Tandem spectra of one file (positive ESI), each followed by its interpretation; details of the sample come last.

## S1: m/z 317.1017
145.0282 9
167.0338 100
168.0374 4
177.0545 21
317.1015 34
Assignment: Fragments: 177.0545 C10H9O3+, 167.0338 C8H7O4+, 145.0282 C9H5O2+. Ion C17H17O6+, likely [M+H]+ of C17H16O6; structure open. (p = 1.00). Elutes at 208 s.
Ranked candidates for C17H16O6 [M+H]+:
  0.10 COc1cc(O)c(C(=O)C=Cc2ccc(O)c(OC)c2)c(O)c1
  0.08 Eriodictyol 7,3'-dimethyl ether, COc1cc(O)c2c(c1)OC(c1ccc(O)c(OC)c1)CC2=O
  0.82 none of these

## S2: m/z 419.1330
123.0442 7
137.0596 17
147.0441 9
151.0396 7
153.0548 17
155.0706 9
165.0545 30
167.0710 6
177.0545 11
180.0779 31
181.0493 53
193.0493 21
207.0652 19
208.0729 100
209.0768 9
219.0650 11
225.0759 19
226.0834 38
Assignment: Assigned ions: 181.0493 C9H9O4+, 165.0545 C9H9O3+. Ion C21H23O9+, likely [M+H]+ of C21H22O9; structure open. Class: Organooxygen compounds. (p = 0.98). Elutes at 211 s.
Ranked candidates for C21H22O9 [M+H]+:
  0.15 COc1cc(C=CC(=O)O)ccc1OC(CO)C(=O)c1cc(OC)c(O)c(OC)c1 (in silico)
  0.85 none of these

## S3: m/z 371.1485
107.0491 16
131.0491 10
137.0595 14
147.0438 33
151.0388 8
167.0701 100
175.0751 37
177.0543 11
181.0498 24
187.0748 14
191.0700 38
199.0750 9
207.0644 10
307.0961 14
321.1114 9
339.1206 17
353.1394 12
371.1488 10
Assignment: Main product ions: 191.0700 C11H11O3+, 181.0498 C9H9O4+, 175.0751 C11H11O2+, 167.0701 C9H11O3+, 147.0438 C9H7O2+, 107.0491 C7H7O+. Ion formula C21H23O6+; adduct and structure open. (p = 0.99). Elutes at 214 s.

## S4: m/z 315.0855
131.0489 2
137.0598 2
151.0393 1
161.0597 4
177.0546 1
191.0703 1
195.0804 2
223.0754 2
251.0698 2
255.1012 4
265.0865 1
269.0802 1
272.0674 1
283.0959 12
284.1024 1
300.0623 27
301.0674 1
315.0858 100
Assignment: Fragments: 251.0698 C16H11O3+, 223.0754 C15H11O2+, 195.0804 C14H11O+, 161.0597 C10H9O2+. Ion formula C17H15O6+; adduct and structure open. (p = 0.95). Elutes at 215 s.

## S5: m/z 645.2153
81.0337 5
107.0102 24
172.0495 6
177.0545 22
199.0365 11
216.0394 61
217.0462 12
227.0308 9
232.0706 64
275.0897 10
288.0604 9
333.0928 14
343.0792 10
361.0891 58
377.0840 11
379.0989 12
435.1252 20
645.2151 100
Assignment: Peaks explained: 361.0891 C16H18NaO8+, 107.0102 C4H4NaO2+. Ion C30H38NaO14+, likely [M+Na]+ of C30H38O14; structure open. (p = 1.00). Elutes at 215 s.

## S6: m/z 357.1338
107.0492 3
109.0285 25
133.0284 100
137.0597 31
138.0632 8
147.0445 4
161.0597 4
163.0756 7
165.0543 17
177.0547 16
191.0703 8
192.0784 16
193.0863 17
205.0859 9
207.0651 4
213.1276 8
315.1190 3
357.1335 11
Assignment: Ion formula C20H21O6+; adduct and structure open. (p = 0.98). Elutes at 218 s.

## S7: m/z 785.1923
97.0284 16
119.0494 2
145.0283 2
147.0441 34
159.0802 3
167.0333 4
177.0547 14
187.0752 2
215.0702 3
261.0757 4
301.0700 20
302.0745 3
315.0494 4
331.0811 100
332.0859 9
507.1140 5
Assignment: Peaks explained: 331.0811 C17H15O7+, 147.0441 C9H7O2+. Ion C37H37O19+, likely [M+H]+ of C37H36O19; structure open. Class: Flavonoids. (p = 0.91). Elutes at 220 s.

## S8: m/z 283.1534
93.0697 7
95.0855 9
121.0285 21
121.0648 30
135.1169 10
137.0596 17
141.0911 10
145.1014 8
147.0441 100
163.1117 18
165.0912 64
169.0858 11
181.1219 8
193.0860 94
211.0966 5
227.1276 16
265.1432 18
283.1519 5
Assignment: Peaks explained: 193.0860 C11H13O3+, 147.0441 C9H7O2+. Ion formula C15H23O5+; adduct and structure open. (p = 0.97). Elutes at 220 s.

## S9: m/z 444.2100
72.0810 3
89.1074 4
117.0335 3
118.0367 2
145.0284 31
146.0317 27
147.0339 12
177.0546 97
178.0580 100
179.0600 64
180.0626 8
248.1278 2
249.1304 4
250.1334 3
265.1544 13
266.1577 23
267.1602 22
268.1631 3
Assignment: Not annotated. Elutes at 226 s.

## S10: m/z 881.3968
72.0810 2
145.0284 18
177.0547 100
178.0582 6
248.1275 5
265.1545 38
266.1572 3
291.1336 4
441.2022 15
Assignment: Ion formula C48H57N4O12+; adduct and structure open. (p = 0.97). Elutes at 228 s.
Ranked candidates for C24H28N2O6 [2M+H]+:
  0.30 Diferuloyl putrescine, COc1cc(C=CC(=O)NCCCCNC(=O)C=Cc2ccc(O)c(OC)c2)ccc1O
  0.70 none of these

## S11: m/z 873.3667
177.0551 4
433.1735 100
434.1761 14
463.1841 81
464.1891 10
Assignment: Unassigned. Elutes at 230 s.

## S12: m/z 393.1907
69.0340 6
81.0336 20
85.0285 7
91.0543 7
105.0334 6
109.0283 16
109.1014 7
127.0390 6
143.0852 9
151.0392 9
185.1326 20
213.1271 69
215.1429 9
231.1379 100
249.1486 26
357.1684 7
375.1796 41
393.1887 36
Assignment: Ion formula C21H29O7+; adduct and structure open. (p = 0.95). Elutes at 232 s.

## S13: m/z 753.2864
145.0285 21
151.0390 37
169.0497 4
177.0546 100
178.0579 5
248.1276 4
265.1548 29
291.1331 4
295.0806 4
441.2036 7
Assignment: Assigned ions: 295.0806 C14H15O7+, 265.1548 C14H21N2O3+, 177.0546 C10H9O3+, 151.0390 C8H7O3+, 145.0285 C9H5O2+. Ion C38H45N2O14+, likely [M+H]+ of C38H44N2O14; structure open. (p = 0.92). Elutes at 232 s.
Ranked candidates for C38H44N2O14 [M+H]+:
  0.17 COc1cc(C=CC(=O)NCCCCNC(=O)C=Cc2ccc(OC3OC(COC(=O)c4ccc(O)c(OC)c4)C(O)C(O)C3O)c(OC)c2)ccc1O (in silico)
  0.83 none of these

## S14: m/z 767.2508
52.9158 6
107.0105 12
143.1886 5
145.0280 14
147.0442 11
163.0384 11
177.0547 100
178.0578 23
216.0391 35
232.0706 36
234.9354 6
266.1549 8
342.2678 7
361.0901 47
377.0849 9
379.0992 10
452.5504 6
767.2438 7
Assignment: No confident match or formula. Elutes at 233 s.

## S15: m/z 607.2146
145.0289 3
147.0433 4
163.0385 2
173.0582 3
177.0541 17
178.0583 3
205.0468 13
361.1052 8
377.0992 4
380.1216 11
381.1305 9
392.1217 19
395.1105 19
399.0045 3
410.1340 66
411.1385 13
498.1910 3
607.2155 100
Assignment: Main product ions: 395.1105 C20H20NaO7+, 205.0468 C9H10NaO4+, 177.0541 C10H9O3+. Ion C31H36NaO11+, likely [M+Na]+ of C31H36O11; structure open. Class: 2-arylbenzofuran flavonoids. (p = 0.93). Elutes at 234 s.
Ranked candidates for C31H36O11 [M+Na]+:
  0.47 buddlenol B, COc1cc(C(O)C(CO)Oc2c(OC)cc(C3Oc4c(OC)cc(C=CCO)cc4C3CO)cc2OC)ccc1O
  0.53 none of these

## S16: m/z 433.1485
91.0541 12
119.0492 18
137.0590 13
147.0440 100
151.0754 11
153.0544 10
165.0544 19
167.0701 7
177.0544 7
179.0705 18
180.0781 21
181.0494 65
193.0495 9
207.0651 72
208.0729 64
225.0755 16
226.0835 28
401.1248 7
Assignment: Fragment formulas: 207.0651 C11H11O4+, 147.0440 C9H7O2+. Ion C22H25O9+, likely [M+H]+ of C22H24O9; structure open. Class: Organooxygen compounds. (p = 0.89). Elutes at 234 s.
Ranked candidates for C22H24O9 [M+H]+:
  0.16 COc1cc(C(=O)C(CO)Oc2c(OC)cc(C=CC=O)cc2OC)cc(OC)c1O (in silico)
  0.06 COc1cc(C(C)=O)ccc1OC(CO)C(=O)c1cc(OC)c(OC(C)=O)c(OC)c1
  0.78 none of these

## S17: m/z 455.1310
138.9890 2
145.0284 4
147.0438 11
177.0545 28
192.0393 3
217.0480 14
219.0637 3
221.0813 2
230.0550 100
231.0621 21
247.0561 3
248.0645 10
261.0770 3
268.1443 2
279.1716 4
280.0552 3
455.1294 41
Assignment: Assigned ions: 231.0621 C11H12NaO4+, 177.0545 C10H9O3+. Ion C22H24NaO9+, likely [M+Na]+ of C22H24O9; structure open. (p = 0.96). Elutes at 235 s.
Ranked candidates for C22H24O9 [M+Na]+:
  0.15 COc1cc(C(=O)C(CO)Oc2c(OC)cc(C=CC=O)cc2OC)cc(OC)c1O (in silico)
  0.07 COC(=O)C=Cc1ccc(OC(CO)C(=O)c2cc(OC)c(O)c(OC)c2)c(OC)c1 (in silico)
  0.78 none of these

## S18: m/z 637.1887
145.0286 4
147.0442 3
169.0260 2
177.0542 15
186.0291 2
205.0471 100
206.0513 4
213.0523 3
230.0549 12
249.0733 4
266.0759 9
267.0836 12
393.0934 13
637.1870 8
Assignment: Fragments: 393.0934 C20H18NaO7+, 205.0471 C9H10NaO4+, 177.0542 C10H9O3+. Ion C31H34NaO13+, likely [M+Na]+ of C31H34O13; structure open. (p = 0.98). Elutes at 238 s.

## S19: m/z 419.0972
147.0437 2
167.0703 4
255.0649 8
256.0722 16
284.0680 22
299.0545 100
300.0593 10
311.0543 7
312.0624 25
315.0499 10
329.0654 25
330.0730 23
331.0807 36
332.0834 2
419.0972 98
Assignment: Ion formula C20H19O10+; adduct and structure open. (p = 0.95). Elutes at 239 s.

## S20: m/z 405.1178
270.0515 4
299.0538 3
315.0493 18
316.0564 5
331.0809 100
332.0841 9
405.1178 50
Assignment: Peaks explained: 331.0809 C17H15O7+, 315.0493 C16H11O7+. Ion C20H21O9+, likely [M+H]+ of C20H20O9; structure open. Class: Flavonoids. (p = 0.91). Elutes at 240 s.

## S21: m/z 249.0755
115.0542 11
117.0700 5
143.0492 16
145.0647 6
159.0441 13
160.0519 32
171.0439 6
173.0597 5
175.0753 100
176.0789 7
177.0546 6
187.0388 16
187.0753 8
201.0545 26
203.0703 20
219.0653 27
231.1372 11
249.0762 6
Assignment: Main product ions: 219.0653 C12H11O4+, 175.0753 C11H11O2+. Ion formula C13H13O5+; adduct and structure open. (p = 0.99). Elutes at 240 s.

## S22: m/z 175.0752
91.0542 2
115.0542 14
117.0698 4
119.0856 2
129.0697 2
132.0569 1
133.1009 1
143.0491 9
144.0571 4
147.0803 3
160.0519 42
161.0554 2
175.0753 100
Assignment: Fragment formulas: 147.0803 C10H11O+, 143.0491 C10H7O+, 129.0697 C10H9+, 117.0698 C9H9+, 115.0542 C9H7+, 91.0542 C7H7+. Ion formula C11H11O2+; adduct and structure open. (p = 1.00) Co-elutes with S21, which gives this ion as a fragment: possibly formed in the source. Elutes at 241 s.

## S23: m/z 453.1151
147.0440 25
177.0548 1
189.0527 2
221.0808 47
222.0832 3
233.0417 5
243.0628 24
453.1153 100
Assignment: Main product ions: 243.0628 C12H12NaO4+, 221.0808 C12H13O4+, 147.0440 C9H7O2+. Ion C22H22NaO9+, likely [M+Na]+ of C22H22O9; structure open. (p = 0.98). Elutes at 241 s.

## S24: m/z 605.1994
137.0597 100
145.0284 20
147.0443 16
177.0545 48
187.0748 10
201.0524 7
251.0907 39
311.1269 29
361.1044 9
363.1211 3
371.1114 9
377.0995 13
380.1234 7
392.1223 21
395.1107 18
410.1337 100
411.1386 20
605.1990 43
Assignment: Peaks explained: 177.0545 C10H9O3+, 137.0597 C8H9O2+. Ion C31H34NaO11+, likely [M+Na]+ of C31H34O11; structure open. (p = 0.99). Elutes at 241 s.

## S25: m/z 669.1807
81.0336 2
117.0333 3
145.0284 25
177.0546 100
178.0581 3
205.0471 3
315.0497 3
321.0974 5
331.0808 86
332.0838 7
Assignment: Main product ions: 331.0808 C17H15O7+, 177.0546 C10H9O3+. Ion formula C33H33O15+; adduct and structure open. Class: Flavonoids. (p = 1.00). Elutes at 242 s.

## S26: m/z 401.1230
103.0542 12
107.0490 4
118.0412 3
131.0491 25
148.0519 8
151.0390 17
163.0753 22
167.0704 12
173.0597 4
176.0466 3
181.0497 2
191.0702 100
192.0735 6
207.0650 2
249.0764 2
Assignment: Main product ions: 191.0702 C11H11O3+, 131.0491 C9H7O+. Ion C21H21O8+, likely [M+H]+ of C21H20O8; structure open. (p = 0.86). Elutes at 243 s.

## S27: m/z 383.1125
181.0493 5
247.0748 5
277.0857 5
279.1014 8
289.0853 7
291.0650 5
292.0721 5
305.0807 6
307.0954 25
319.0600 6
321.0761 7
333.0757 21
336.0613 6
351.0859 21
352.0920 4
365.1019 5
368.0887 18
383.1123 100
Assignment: Assigned ions: 351.0859 C20H15O6+, 333.0757 C20H13O5+, 321.0761 C19H13O5+, 307.0954 C19H15O4+, 289.0853 C19H13O3+, 279.1014 C18H15O3+. Ion formula C21H19O7+; adduct and structure open. (p = 1.00). Elutes at 245 s.

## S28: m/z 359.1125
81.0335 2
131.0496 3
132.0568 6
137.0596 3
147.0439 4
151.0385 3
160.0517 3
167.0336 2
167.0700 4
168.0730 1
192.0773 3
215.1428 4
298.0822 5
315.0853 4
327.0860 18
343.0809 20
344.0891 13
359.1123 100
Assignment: Assigned ions: 343.0809 C18H15O7+, 327.0860 C18H15O6+, 147.0439 C9H7O2+. Ion C19H19O7+, likely [M+H]+ of C19H18O7; structure open. (p = 0.97). Elutes at 253 s.
Ranked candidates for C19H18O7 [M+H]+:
  0.27 COc1cc(OC)c2c(=O)c(O)c(-c3ccc(OC)c(OC)c3)oc2c1
  0.73 none of these

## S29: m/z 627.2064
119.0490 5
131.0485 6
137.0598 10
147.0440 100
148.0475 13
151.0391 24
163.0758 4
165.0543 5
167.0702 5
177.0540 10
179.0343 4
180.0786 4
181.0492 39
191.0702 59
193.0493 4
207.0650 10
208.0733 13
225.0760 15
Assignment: Assigned ions: 225.0760 C11H13O5+, 191.0702 C11H11O3+, 181.0492 C9H9O4+, 177.0540 C10H9O3+, 151.0391 C8H7O3+, 147.0440 C9H7O2+. Ion C32H35O13+, likely [M+H]+ of C32H34O13; structure open. (p = 0.82). Elutes at 257 s.

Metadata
Source given for the study: C57BL/6N
Instrument: Q Exactive
Preparation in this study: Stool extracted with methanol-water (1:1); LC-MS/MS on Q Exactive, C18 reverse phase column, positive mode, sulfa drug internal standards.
Sample: extract: methanol-water (1:1); latitude and longitude as deposited: 42.06 N, 87.67 W; time: post stress; method: C18 reverse phase, positive mode, Q Exactive; material: rodent bedding
Project: ONR Primary - Stool
Tags: sleep, GNPS, ONR, Stool, Metabolomics
